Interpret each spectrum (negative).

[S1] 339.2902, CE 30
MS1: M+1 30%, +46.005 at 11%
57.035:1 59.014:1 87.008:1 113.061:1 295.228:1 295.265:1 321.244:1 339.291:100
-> Ion C21H39O3-, likely [M-H]- of C21H40O3; structure open. Estimated probability 0.93. tR 3.6 min.
Annotated peaks: m/z 57.035 C3H5O-; m/z 59.014 C2H3O2-; m/z 87.008 C3H3O3-; m/z 113.061 C6H9O2-; m/z 295.228 C18H31O3- (C3H8 lost); m/z 295.265 C19H35O2- (C2H4O lost); m/z 339.291 C21H39O3- precursor

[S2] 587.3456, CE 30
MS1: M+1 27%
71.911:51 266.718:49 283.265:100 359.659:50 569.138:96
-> No annotation. tR 4.0 min.

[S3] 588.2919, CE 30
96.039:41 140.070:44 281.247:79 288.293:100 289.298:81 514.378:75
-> No annotation. tR 3.5 min.

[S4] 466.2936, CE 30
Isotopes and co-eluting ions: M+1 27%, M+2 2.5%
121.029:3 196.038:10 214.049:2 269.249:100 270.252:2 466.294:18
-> Level 3: LPE 17:0 | C22H46NO7P | [M-H]-. Branching and the place of the chain on the backbone are not determined. tR 3.7 min.
Annotated peaks: m/z 196.038 C5H11NO5P-; m/z 269.249 C17H33O2-; m/z 466.294 C22H45NO7P- precursor

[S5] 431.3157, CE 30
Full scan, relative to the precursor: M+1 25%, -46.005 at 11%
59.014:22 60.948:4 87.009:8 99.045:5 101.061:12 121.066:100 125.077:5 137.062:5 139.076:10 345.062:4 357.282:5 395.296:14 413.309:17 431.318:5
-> Composition C27H43O4-; not identified further. Estimated probability 1.00. tR 4.0 min.
Annotated peaks: m/z 59.014 C2H3O2-; m/z 87.009 C3H3O3-; m/z 99.045 C5H7O2-; m/z 101.061 C5H9O2-; m/z 121.066 C8H9O-; m/z 137.062 C8H9O2-; m/z 139.076 C8H11O2-; m/z 395.296 C27H39O2- (2 H2O lost); m/z 431.318 C27H43O4- precursor

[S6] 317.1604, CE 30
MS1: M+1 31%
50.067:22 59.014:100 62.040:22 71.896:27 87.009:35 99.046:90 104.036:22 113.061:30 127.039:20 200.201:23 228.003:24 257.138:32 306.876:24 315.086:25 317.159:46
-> Composition C15H25O7-; not identified further. Estimated probability 0.98. tR 3.6 min.
Annotated peaks: m/z 59.014 C2H3O2-; m/z 87.009 C3H3O3-; m/z 99.046 C5H7O2-; m/z 113.061 C6H9O2-; m/z 127.039 C6H7O3-; m/z 317.159 C15H25O7- precursor

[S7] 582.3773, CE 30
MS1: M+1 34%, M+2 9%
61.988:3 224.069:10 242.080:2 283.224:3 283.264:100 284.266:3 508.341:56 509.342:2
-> Lipid LPC 18:0 (C26H54NO7P, [M+CH3COO]-), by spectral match. tR 4.0 min.
Annotated peaks: m/z 224.069 C7H15NO5P-; m/z 242.080 C7H17NO6P-; m/z 283.264 C18H35O2-; m/z 508.341 C25H51NO7P- (C3H6O2 lost)

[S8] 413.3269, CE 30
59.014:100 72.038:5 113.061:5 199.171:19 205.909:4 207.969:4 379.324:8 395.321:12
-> Composition C24H45O5-; not identified further. Estimated probability 0.99. tR 3.7 min.
Annotated peaks: m/z 59.014 C2H3O2-; m/z 113.061 C6H9O2-; m/z 199.171 C12H23O2-

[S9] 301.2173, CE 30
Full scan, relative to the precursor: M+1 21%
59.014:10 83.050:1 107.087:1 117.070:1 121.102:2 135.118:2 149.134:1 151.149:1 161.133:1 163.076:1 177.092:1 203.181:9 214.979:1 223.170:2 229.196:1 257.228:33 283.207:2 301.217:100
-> Level 3: C20H30O2 | [M-H]- | FA 20:5 or isomer. Belongs to fatty acid. tR 3.6 min.
Annotated peaks: m/z 59.014 C2H3O2-; m/z 83.050 C5H7O-; m/z 135.118 C10H15-; m/z 203.181 C15H23- (C5H6O2 lost); m/z 257.228 C19H29- (CO2 lost); m/z 301.217 C20H29O2- precursor

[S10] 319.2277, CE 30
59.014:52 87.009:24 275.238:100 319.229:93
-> Ion C20H31O3-, likely [M-H]- of C20H32O3; structure open. Estimated probability 0.95. tR 3.5 min.
Annotated peaks: m/z 59.014 C2H3O2-; m/z 87.009 C3H3O3-; m/z 275.238 C19H31O- (CO2 lost); m/z 319.229 C20H31O3- precursor

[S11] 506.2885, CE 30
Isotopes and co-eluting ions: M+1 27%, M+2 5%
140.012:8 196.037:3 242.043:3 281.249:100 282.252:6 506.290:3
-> Ion C24H45NO8P-, likely [M-H]- of C24H46NO8P; structure open. Class: Glycerophospholipids. Estimated probability 0.99. tR 3.5 min.
Annotated peaks: m/z 140.012 C2H7NO4P-; m/z 281.249 C18H33O2-; m/z 506.290 C24H45NO8P- precursor
Ranked candidates for C24H46NO8P [M-H]-: CCCCCCCCC=CCCCCCCCC(=O)OCC(COP(=O)(O)OCCN)OC=O (in silico) 0.15; CCCCCCCCC=CCCCCCCCC(=O)OC(COC=O)COP(=O)(O)OCCN (in silico) 0.08; not listed 0.77

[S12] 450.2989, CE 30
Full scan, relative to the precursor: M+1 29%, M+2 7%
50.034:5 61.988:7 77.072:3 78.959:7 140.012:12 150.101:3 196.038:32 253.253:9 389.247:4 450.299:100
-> Composition C22H45NO6P-; not identified further. Class: Glycerophospholipids. Estimated probability 1.00. tR 4.0 min.
Annotated peaks: m/z 78.959 O3P-; m/z 140.012 C2H7NO4P-; m/z 196.038 C5H11NO5P-; m/z 389.247 C20H38O5P- (C2H7NO lost); m/z 450.299 C22H45NO6P- precursor

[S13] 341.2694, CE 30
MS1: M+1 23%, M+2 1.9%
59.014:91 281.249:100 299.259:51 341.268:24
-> Composition C20H37O4-; not identified further. Class: Fatty Acyls. Estimated probability 1.00. tR 3.8 min.
Annotated peaks: m/z 59.014 C2H3O2-; m/z 281.249 C18H33O2- (C2H4O2 lost); m/z 299.259 C18H35O3- (C2H2O lost); m/z 341.268 C20H37O4- precursor

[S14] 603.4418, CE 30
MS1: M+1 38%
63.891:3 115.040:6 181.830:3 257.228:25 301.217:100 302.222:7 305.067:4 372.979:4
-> Composition C40H59O4-; not identified further. Class: Fatty Acyls. Estimated probability 0.99. tR 3.6 min.
Annotated peaks: m/z 115.040 C5H7O3-; m/z 257.228 C19H29-; m/z 301.217 C20H29O2-

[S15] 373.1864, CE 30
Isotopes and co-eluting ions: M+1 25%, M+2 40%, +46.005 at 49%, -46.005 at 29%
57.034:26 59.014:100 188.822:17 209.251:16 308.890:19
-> Composition C18H29O8-; not identified further. Estimated probability 0.93. tR 3.9 min.
Annotated peaks: m/z 57.034 C3H5O-; m/z 59.014 C2H3O2-

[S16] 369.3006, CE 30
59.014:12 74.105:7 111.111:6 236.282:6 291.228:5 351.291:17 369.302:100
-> Composition C22H41O4-; not identified further. Estimated probability 0.90. tR 3.8 min.
Annotated peaks: m/z 59.014 C2H3O2-; m/z 351.291 C22H39O3- (H2O lost); m/z 369.302 C22H41O4- precursor

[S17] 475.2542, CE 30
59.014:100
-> Composition C23H39O10-; not identified further. Estimated probability 0.93. tR 3.4 min.
Annotated peaks: m/z 59.014 C2H3O2-

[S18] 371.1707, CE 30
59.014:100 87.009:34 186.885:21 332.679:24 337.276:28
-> Composition C18H27O8-; not identified further. Estimated probability 0.96. tR 3.8 min.
Annotated peaks: m/z 59.014 C2H3O2-; m/z 87.009 C3H3O3-

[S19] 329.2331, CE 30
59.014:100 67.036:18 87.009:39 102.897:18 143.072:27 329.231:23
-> Composition C18H33O5-; not identified further. Estimated probability 0.93. tR 3.4 min.
Annotated peaks: m/z 59.014 C2H3O2-; m/z 87.009 C3H3O3-; m/z 143.072 C7H11O3-; m/z 329.231 C18H33O5- precursor

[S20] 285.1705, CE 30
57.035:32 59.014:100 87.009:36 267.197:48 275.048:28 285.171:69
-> Composition C15H25O5-; not identified further. Estimated probability 0.90. tR 3.9 min.
Annotated peaks: m/z 57.035 C3H5O-; m/z 59.014 C2H3O2-; m/z 87.009 C3H3O3-; m/z 285.171 C15H25O5- precursor

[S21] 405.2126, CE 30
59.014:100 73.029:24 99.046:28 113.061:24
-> Composition C19H33O9-; not identified further. Estimated probability 0.99. tR 3.4 min.
Annotated peaks: m/z 59.014 C2H3O2-; m/z 73.029 C3H5O2-; m/z 99.046 C5H7O2-; m/z 113.061 C6H9O2-

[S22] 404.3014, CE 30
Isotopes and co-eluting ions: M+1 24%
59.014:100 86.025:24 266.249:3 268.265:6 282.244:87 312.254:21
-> Composition C21H42NO6-; not identified further. This ion alone may not settle the call. Estimated probability 0.98. tR 3.6 min.
Annotated peaks: m/z 59.014 C2H3O2-; m/z 86.025 C3H4NO2-; m/z 268.265 C17H34NO-; m/z 282.244 C17H32NO2-; m/z 312.254 C18H34NO3- (C3H8O3 lost)

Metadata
Sample origin: Caenorhabditis elegans
Instrument: Thermo Orbitrap ID-X Tribrid
Study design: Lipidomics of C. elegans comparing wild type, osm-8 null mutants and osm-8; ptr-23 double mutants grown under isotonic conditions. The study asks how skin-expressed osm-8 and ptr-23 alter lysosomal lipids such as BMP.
Material: whole worms (day 1 adults)
Method: negative mode lipidomics, C18
Genotype: wild type
Time: day 1 adult
Medium: NGM plates with OP50, 51 mM NaCl
Project: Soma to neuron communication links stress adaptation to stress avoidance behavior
